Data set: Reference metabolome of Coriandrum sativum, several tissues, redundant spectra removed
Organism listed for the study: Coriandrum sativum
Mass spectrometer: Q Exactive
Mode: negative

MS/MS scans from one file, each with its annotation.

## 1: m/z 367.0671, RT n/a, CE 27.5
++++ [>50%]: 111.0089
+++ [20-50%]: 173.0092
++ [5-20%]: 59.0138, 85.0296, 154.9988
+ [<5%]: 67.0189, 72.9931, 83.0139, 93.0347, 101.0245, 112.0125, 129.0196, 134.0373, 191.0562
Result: Ion C16H15O10-, likely [M-H]- of C16H16O10; structure open.
Peak formulas, by exact mass: 59.0138 = C2H3O2-; 85.0296 = C4H5O2-; 111.0089 = C5H3O3-; 129.0196 = C5H5O4-; 173.0092 = C6H5O6-
Structure candidates for C16H16O10 [M-H]-, most likely first: 0.16 COc1cc(C=CC(=O)OC(C(=O)O)C(CC(=O)O)C(=O)O)ccc1O (in silico); 0.04 COc1cc(C=CC(=O)OC(=O)CC(O)(CC(=O)O)C(=O)O)ccc1O; 0.80 something else

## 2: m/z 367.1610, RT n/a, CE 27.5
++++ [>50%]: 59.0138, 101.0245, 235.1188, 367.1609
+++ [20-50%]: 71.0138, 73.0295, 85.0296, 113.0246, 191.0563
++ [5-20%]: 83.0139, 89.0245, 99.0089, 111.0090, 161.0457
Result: The ion is C15H27O10-.
Peak formulas, by exact mass: 59.0138 = C2H3O2-; 71.0138 = C3H3O2-; 73.0295 = C3H5O2-; 83.0139 = C4H3O2-; 85.0296 = C4H5O2-; 89.0245 = C3H5O3-; 99.0089 = C4H3O3-; 101.0245 = C4H5O3-; 111.0090 = C5H3O3-; 113.0246 = C5H5O3-; 161.0457 = C6H9O5-; 191.0563 = C7H11O6-; 235.1188 = C10H19O6-; 367.1609 = C15H27O10- precursor

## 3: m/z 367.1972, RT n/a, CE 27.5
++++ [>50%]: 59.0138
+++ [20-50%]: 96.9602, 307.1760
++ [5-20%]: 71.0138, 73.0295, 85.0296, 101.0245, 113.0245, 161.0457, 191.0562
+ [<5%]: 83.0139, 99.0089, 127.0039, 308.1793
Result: The ion is C16H31O9-.
Peak formulas, by exact mass: 59.0138 = C2H3O2-; 71.0138 = C3H3O2-; 73.0295 = C3H5O2-; 83.0139 = C4H3O2-; 85.0296 = C4H5O2-; 101.0245 = C4H5O3-; 113.0245 = C5H5O3-; 161.0457 = C6H9O5-; 191.0562 = C7H11O6-; 307.1760 = C14H27O7- loss of C2H4O2

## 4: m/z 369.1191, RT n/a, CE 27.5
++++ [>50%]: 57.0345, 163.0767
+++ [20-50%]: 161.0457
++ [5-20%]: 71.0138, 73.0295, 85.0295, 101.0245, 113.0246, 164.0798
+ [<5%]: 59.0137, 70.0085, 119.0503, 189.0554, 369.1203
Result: Ion C17H21O9-, likely [M-H]- of C17H22O9; structure open.
Peak formulas, by exact mass: 57.0345 = C3H5O-; 59.0137 = C2H3O2-; 71.0138 = C3H3O2-; 73.0295 = C3H5O2-; 85.0295 = C4H5O2-; 101.0245 = C4H5O3-; 113.0246 = C5H5O3-; 119.0503 = C8H7O-; 161.0457 = C6H9O5-; 163.0767 = C10H11O2-; 369.1203 = C17H21O9- precursor

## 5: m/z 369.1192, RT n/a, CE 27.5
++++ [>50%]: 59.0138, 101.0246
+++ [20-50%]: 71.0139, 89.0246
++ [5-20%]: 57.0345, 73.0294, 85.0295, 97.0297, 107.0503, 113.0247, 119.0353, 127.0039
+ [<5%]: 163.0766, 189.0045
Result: Ion C17H21O9-, likely [M-H]- of C17H22O9; structure open.
Peak formulas, by exact mass: 57.0345 = C3H5O-; 59.0138 = C2H3O2-; 71.0139 = C3H3O2-; 73.0294 = C3H5O2-; 85.0295 = C4H5O2-; 89.0246 = C3H5O3-; 97.0297 = C5H5O2-; 101.0246 = C4H5O3-; 107.0503 = C7H7O-; 113.0247 = C5H5O3-; 119.0353 = C4H7O4-; 127.0039 = C5H3O4-; 163.0766 = C10H11O2-; 189.0045 = C6H5O7-

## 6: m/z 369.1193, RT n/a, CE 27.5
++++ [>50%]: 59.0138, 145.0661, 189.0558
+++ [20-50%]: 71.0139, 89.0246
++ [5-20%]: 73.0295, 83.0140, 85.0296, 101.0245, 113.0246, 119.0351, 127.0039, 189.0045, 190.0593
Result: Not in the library, but it fragments like Benzenepentanoic acid, beta-(hexopyranosyloxy)- (O=C(O)CC(CCc1ccccc1)OC1OC(CO)C(O)C(O)C1O) offset by +13.9793 = +O -H2. Likely C17H22O9, observed as [M-H]-. The link is tentative.
Peak formulas, by exact mass: 59.0138 = C2H3O2-; 71.0139 = C3H3O2-; 73.0295 = C3H5O2-; 83.0140 = C4H3O2-; 85.0296 = C4H5O2-; 89.0246 = C3H5O3-; 101.0245 = C4H5O3-; 113.0246 = C5H5O3-; 119.0351 = C4H7O4-; 127.0039 = C5H3O4-; 145.0661 = C10H9O-; 189.0558 = C11H9O3-

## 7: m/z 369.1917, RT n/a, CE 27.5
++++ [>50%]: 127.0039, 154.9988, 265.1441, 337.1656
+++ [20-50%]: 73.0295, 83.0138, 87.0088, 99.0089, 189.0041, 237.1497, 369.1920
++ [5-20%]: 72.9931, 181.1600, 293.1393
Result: The ion is C19H29O7-.
Peak formulas, by exact mass: 72.9931 = C2HO3-; 73.0295 = C3H5O2-; 83.0138 = C4H3O2-; 87.0088 = C3H3O3-; 99.0089 = C4H3O3-; 127.0039 = C5H3O4-; 181.1600 = C12H21O-; 189.0041 = C6H5O7-; 237.1497 = C14H21O3-; 265.1441 = C15H21O4-; 293.1393 = C16H21O5- loss of C3H8O2; 337.1656 = C18H25O6- loss of CH4O; 369.1920 = C19H29O7- precursor

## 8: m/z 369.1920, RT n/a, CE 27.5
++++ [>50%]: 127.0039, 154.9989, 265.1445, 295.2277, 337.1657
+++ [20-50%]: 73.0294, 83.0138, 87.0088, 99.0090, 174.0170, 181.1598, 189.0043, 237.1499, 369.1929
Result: The ion is C19H29O7-.
Peak formulas, by exact mass: 73.0294 = C3H5O2-; 83.0138 = C4H3O2-; 87.0088 = C3H3O3-; 99.0090 = C4H3O3-; 127.0039 = C5H3O4-; 174.0170 = C6H6O6-•; 181.1598 = C12H21O-; 189.0043 = C6H5O7-; 237.1499 = C14H21O3-; 265.1445 = C15H21O4-; 337.1657 = C18H25O6- loss of CH4O; 369.1929 = C19H29O7- precursor

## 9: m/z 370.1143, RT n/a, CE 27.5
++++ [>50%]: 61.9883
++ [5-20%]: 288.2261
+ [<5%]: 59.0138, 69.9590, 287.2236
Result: Tentative composition C16H20NO9-.
Peak formulas, by exact mass: 59.0138 = C2H3O2-

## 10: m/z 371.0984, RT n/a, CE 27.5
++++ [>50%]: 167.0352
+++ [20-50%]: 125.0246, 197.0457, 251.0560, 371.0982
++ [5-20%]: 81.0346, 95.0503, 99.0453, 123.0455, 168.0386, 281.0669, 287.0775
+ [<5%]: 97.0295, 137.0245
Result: Ion C16H19O10-, likely [M-H]- of C16H20O10; structure open.
Peak formulas, by exact mass: 81.0346 = C5H5O-; 95.0503 = C6H7O-; 97.0295 = C5H5O2-; 99.0453 = C5H7O2-; 123.0455 = C7H7O2-; 125.0246 = C6H5O3-; 137.0245 = C7H5O3-; 167.0352 = C8H7O4-; 197.0457 = C9H9O5-; 251.0560 = C12H11O6-; 281.0669 = C13H13O7- loss of C3H6O3; 287.0775 = C12H15O8- loss of C4H4O2; 371.0982 = C16H19O10- precursor

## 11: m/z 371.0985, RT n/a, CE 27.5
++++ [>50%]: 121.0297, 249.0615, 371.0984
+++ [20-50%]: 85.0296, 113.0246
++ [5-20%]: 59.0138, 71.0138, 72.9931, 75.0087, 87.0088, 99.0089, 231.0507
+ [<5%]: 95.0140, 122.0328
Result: [M-H]-, C16H20O10, OC(COC(=O)c1ccccc1)COC1OC(C(=O)O)C(O)C(O)C1O, 6-(3-benzoyloxy-2-hydroxypropoxy)-3,4,5-trihydroxyoxane-2-carboxylic acid [level 2] Isomers are not excluded.
Peak formulas, by exact mass: 59.0138 = C2H3O2-; 71.0138 = C3H3O2-; 72.9931 = C2HO3-; 75.0087 = C2H3O3-; 85.0296 = C4H5O2-; 87.0088 = C3H3O3-; 95.0140 = C5H3O2-; 99.0089 = C4H3O3-; 113.0246 = C5H5O3-; 121.0297 = C7H5O2-; 231.0507 = C9H11O7-; 249.0615 = C9H13O8-; 371.0984 = C16H19O10- precursor

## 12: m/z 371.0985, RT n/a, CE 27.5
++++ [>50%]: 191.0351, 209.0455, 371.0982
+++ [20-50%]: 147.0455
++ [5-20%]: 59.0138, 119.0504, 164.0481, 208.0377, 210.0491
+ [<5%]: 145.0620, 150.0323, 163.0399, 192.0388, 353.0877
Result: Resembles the [M-H]- spectrum of alpha-Hydrojuglone 4-glucoside (OCC1OC(Oc2ccc(O)c3cccc(O)c23)C(O)C(O)C1O, m/z 337.0929); the precursor differs by +H2O2. Formula C16H20O10, [M-H]-. The formula is firmer than the structure.
Peak formulas, by exact mass: 119.0504 = C8H7O-; 147.0455 = C9H7O2-; 163.0399 = C9H7O3-; 164.0481 = C9H8O3-•; 191.0351 = C10H7O4-; 209.0455 = C10H9O5-; 371.0982 = C16H19O10- precursor

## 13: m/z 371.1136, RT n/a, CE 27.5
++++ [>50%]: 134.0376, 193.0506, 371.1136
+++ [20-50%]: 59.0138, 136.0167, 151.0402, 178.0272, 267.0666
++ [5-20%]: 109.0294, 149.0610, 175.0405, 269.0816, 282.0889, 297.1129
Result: Ion C20H19O7-, likely [M-H]- of C20H20O7; structure open.
Peak formulas, by exact mass: 59.0138 = C2H3O2-; 109.0294 = C6H5O2-; 134.0376 = C8H6O2-•; 136.0167 = C7H4O3-•; 149.0610 = C9H9O2-; 151.0402 = C8H7O3-; 175.0405 = C10H7O3-; 178.0272 = C9H6O4-•; 193.0506 = C10H9O4-; 267.0666 = C16H11O4-; 269.0816 = C16H13O4-; 297.1129 = C18H17O4- loss of C2H2O3; 371.1136 = C20H19O7- precursor

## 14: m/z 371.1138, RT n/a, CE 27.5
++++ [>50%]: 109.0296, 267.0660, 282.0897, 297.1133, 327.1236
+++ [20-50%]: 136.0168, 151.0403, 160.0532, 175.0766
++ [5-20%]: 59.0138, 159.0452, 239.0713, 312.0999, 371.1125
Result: Ion C20H19O7-, likely [M-H]- of C20H20O7; structure open.
Peak formulas, by exact mass: 59.0138 = C2H3O2-; 109.0296 = C6H5O2-; 136.0168 = C7H4O3-•; 151.0403 = C8H7O3-; 159.0452 = C10H7O2-; 160.0532 = C10H8O2-•; 175.0766 = C11H11O2-; 239.0713 = C15H11O3-; 267.0660 = C16H11O4-; 282.0897 = C17H14O4-•; 297.1133 = C18H17O4- loss of C2H2O3; 312.0999 = C18H16O5-•; 327.1236 = C19H19O5- loss of CO2; 371.1125 = C20H19O7- precursor
Structure candidates for C20H20O7 [M-H]-, most likely first: 0.43 COc1cc(C2OC(=O)C3C(c4ccc(O)c(OC)c4)OCC23)ccc1O; 0.08 COc1cc(C2OC(c3ccc(O)c(OC)c3)C3C(=O)OCC23)ccc1O; 0.03 COc1cc(C=C2C(=O)OC(c3ccc(O)c(OC)c3)C2CO)ccc1O; 0.46 something else

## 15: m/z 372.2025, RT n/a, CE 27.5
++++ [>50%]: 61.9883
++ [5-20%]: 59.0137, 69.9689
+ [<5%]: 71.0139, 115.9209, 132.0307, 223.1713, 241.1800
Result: The ion is C18H30NO7-.
Peak formulas, by exact mass: 59.0137 = C2H3O2-; 223.1713 = C14H23O2-

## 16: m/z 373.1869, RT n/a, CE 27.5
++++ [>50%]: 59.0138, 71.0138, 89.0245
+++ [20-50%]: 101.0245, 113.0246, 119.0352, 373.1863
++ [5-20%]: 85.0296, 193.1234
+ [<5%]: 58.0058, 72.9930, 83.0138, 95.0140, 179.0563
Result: Level 2: 2-[2-[(Z)-pent-2-enyl]-3-[3,4,5-trihydroxy-6-(hydroxymethyl)oxan-2-yl]oxycyclopentyl]acetic acid | C18H30O8 | [M-H]- | CCC=CCC1C(CC(=O)O)CCC1OC1OC(CO)C(O)C(O)C1O A positional isomer or stereoisomer could give the same spectrum.
Peak formulas, by exact mass: 59.0138 = C2H3O2-; 71.0138 = C3H3O2-; 72.9930 = C2HO3-; 83.0138 = C4H3O2-; 85.0296 = C4H5O2-; 89.0245 = C3H5O3-; 95.0140 = C5H3O2-; 101.0245 = C4H5O3-; 113.0246 = C5H5O3-; 119.0352 = C4H7O4-; 193.1234 = C12H17O2-; 373.1863 = C18H29O8- precursor

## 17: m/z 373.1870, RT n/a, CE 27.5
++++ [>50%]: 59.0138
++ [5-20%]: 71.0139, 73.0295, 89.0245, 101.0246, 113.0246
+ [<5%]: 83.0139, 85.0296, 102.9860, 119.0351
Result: Ion C18H29O8-, likely [M-H]- of C18H30O8; structure open.
Peak formulas, by exact mass: 59.0138 = C2H3O2-; 71.0139 = C3H3O2-; 73.0295 = C3H5O2-; 89.0245 = C3H5O3-; 101.0246 = C4H5O3-; 113.0246 = C5H5O3-

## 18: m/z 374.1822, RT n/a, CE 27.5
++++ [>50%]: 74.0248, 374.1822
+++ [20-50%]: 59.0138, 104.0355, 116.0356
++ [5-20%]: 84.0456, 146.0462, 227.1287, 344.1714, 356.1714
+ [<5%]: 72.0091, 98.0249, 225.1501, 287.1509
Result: Ion C17H28NO8-, likely [M-H]- of C17H29NO8; structure open.
Peak formulas, by exact mass: 59.0138 = C2H3O2-; 72.0091 = C2H2NO2-; 74.0248 = C2H4NO2-; 84.0456 = C4H6NO-; 98.0249 = C4H4NO2-; 104.0355 = C3H6NO3-; 116.0356 = C4H6NO3-; 146.0462 = C5H8NO4-; 225.1501 = C13H21O3-; 227.1287 = C12H19O4-; 287.1509 = C14H23O6- loss of C3H5NO2; 344.1714 = C16H26NO7- loss of CH2O; 356.1714 = C17H26NO7- loss of H2O; 374.1822 = C17H28NO8- precursor

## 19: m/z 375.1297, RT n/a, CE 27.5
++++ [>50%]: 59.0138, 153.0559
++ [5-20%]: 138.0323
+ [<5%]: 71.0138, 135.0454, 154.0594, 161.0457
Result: The ion is C16H23O10-. Likely class: Organooxygen compounds.
Peak formulas, by exact mass: 59.0138 = C2H3O2-; 153.0559 = C8H9O3-; 161.0457 = C6H9O5-

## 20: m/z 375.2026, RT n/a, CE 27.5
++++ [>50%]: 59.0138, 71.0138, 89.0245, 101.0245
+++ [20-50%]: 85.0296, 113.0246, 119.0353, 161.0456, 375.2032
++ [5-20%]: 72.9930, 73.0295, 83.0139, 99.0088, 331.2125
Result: Ion C18H31O8-, likely [M-H]- of C18H32O8; structure open.
Peak formulas, by exact mass: 59.0138 = C2H3O2-; 71.0138 = C3H3O2-; 72.9930 = C2HO3-; 73.0295 = C3H5O2-; 83.0139 = C4H3O2-; 85.0296 = C4H5O2-; 89.0245 = C3H5O3-; 99.0088 = C4H3O3-; 101.0245 = C4H5O3-; 113.0246 = C5H5O3-; 119.0353 = C4H7O4-; 161.0456 = C6H9O5-; 331.2125 = C17H31O6- loss of CO2; 375.2032 = C18H31O8- precursor
Structure candidates for C18H32O8 [M-H]-, most likely first: 0.25 O=C(O)CCCCCCCC=CCCOC1OC(CO)C(O)C(O)C1O; 0.75 something else

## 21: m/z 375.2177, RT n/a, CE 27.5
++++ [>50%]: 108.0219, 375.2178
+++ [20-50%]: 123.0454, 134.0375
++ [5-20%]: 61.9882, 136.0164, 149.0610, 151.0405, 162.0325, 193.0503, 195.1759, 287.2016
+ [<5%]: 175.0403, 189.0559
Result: The ion is C22H31O5-.
Peak formulas, by exact mass: 108.0219 = C6H4O2-•; 123.0454 = C7H7O2-; 134.0375 = C8H6O2-•; 136.0164 = C7H4O3-•; 149.0610 = C9H9O2-; 151.0405 = C8H7O3-; 162.0325 = C9H6O3-•; 175.0403 = C10H7O3-; 189.0559 = C11H9O3-; 193.0503 = C10H9O4-; 195.1759 = C13H23O-; 287.2016 = C19H27O2- loss of C3H4O3; 375.2178 = C22H31O5- precursor

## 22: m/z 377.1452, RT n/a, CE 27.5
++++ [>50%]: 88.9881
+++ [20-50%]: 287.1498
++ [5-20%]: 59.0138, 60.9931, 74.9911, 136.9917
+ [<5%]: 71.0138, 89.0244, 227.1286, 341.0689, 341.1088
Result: Tentative composition C16H25O10-.
Peak formulas, by exact mass: 59.0138 = C2H3O2-; 60.9931 = CHO3-; 88.9881 = C2HO4-; 227.1286 = C12H19O4-; 287.1498 = C14H23O6- loss of C2H2O4

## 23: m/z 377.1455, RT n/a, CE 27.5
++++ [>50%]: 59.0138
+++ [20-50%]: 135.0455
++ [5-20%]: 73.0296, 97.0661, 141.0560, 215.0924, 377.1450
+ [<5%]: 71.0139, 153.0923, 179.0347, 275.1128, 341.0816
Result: The ion is C16H25O10-.
Peak formulas, by exact mass: 59.0138 = C2H3O2-; 73.0296 = C3H5O2-; 97.0661 = C6H9O-; 135.0455 = C8H7O2-; 141.0560 = C7H9O3-; 153.0923 = C9H13O2-; 215.0924 = C10H15O5-; 377.1450 = C16H25O10- precursor

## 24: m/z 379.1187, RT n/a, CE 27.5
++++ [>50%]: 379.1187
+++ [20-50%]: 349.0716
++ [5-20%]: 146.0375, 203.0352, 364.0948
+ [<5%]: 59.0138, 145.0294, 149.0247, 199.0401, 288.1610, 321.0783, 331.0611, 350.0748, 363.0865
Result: Ion C22H19O6-, likely [M-H]- of C22H20O6; structure open.
Peak formulas, by exact mass: 59.0138 = C2H3O2-; 145.0294 = C9H5O2-; 146.0375 = C9H6O2-•; 149.0247 = C8H5O3-; 199.0401 = C12H7O3-; 203.0352 = C11H7O4-; 321.0783 = C19H13O5- loss of C3H6O; 331.0611 = C20H11O5- loss of C2H8O; 349.0716 = C20H13O6- loss of C2H6; 363.0865 = C21H15O6- loss of CH4; 364.0948 = C21H16O6-•; 379.1187 = C22H19O6- precursor

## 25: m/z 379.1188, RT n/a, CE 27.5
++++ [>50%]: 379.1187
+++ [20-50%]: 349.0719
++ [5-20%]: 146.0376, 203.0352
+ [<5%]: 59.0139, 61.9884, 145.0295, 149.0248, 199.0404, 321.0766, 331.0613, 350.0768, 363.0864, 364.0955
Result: The ion is C22H19O6-.
Peak formulas, by exact mass: 59.0139 = C2H3O2-; 145.0295 = C9H5O2-; 146.0376 = C9H6O2-•; 149.0248 = C8H5O3-; 199.0404 = C12H7O3-; 203.0352 = C11H7O4-; 321.0766 = C19H13O5- loss of C3H6O; 331.0613 = C20H11O5- loss of C2H8O; 349.0719 = C20H13O6- loss of C2H6; 364.0955 = C21H16O6-•; 379.1187 = C22H19O6- precursor

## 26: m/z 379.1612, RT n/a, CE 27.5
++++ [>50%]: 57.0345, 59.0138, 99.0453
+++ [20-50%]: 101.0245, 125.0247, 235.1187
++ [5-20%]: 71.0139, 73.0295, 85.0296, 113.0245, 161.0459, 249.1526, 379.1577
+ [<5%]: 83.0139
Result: Ion C16H27O10-, likely [M-H]- of C16H28O10; structure open.
Peak formulas, by exact mass: 57.0345 = C3H5O-; 59.0138 = C2H3O2-; 71.0139 = C3H3O2-; 73.0295 = C3H5O2-; 83.0139 = C4H3O2-; 85.0296 = C4H5O2-; 99.0453 = C5H7O2-; 101.0245 = C4H5O3-; 113.0245 = C5H5O3-; 125.0247 = C6H5O3-; 161.0459 = C6H9O5-; 235.1187 = C10H19O6-; 379.1577 = C16H27O10- precursor
Structure candidates for C16H28O10 [M-H]-, most likely first: 0.12 CCC(C)OC1OC(COC(=O)CC(C)(O)CC(=O)O)C(O)C(O)C1O (in silico); 0.05 CC(C)COC1OC(COC(=O)CC(C)(O)CC(=O)O)C(O)C(O)C1O (in silico); 0.83 something else

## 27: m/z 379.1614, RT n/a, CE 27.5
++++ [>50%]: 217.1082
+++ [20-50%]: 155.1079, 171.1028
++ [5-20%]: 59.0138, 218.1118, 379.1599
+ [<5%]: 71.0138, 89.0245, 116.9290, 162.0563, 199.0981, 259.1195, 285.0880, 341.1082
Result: Ion C16H27O10-, likely [M-H]- of C16H28O10; structure open.
Peak formulas, by exact mass: 59.0138 = C2H3O2-; 155.1079 = C9H15O2-; 171.1028 = C9H15O3-; 199.0981 = C10H15O4-; 217.1082 = C10H17O5-; 379.1599 = C16H27O10- precursor

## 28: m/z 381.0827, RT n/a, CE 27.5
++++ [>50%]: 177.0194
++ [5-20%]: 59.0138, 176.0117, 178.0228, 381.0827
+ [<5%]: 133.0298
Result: Ion C17H17O10-, likely [M-H]- of C17H18O10; structure open.
Peak formulas, by exact mass: 59.0138 = C2H3O2-; 177.0194 = C9H5O4-; 381.0827 = C17H17O10- precursor
Structure candidates for C17H18O10 [M-H]-, most likely first: 0.09 CC(=O)OCC1OC(Oc2cc3oc(=O)ccc3cc2O)C(O)C(O)C1O (in silico); 0.04 CC(=O)OCC1OC(Oc2c(O)ccc3ccc(=O)oc23)C(O)C(O)C1O; 0.87 something else

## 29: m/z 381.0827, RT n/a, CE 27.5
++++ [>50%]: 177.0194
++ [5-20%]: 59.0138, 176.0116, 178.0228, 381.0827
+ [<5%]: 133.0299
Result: Ion C17H17O10-, likely [M-H]- of C17H18O10; structure open. Likely class: Coumarins and derivatives.
Peak formulas, by exact mass: 59.0138 = C2H3O2-; 177.0194 = C9H5O4-; 381.0827 = C17H17O10- precursor
Structure candidates for C17H18O10 [M-H]-, most likely first: 0.09 CC(=O)OCC1OC(Oc2cc3oc(=O)ccc3cc2O)C(O)C(O)C1O (in silico); 0.04 CC(=O)OCC1OC(Oc2c(O)ccc3ccc(=O)oc23)C(O)C(O)C1O; 0.87 something else

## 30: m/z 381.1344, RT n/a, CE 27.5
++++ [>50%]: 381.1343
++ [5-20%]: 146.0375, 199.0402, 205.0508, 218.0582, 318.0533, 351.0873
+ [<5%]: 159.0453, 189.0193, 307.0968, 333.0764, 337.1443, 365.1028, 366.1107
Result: The ion is C22H21O6-.
Peak formulas, by exact mass: 146.0375 = C9H6O2-•; 159.0453 = C10H7O2-; 199.0402 = C12H7O3-; 205.0508 = C11H9O4-; 218.0582 = C12H10O4-•; 307.0968 = C19H15O4- loss of C3H6O2; 333.0764 = C20H13O5- loss of C2H8O; 337.1443 = C21H21O4- loss of CO2; 351.0873 = C20H15O6- loss of C2H6; 365.1028 = C21H17O6- loss of CH4; 366.1107 = C21H18O6-•; 381.1343 = C22H21O6- precursor
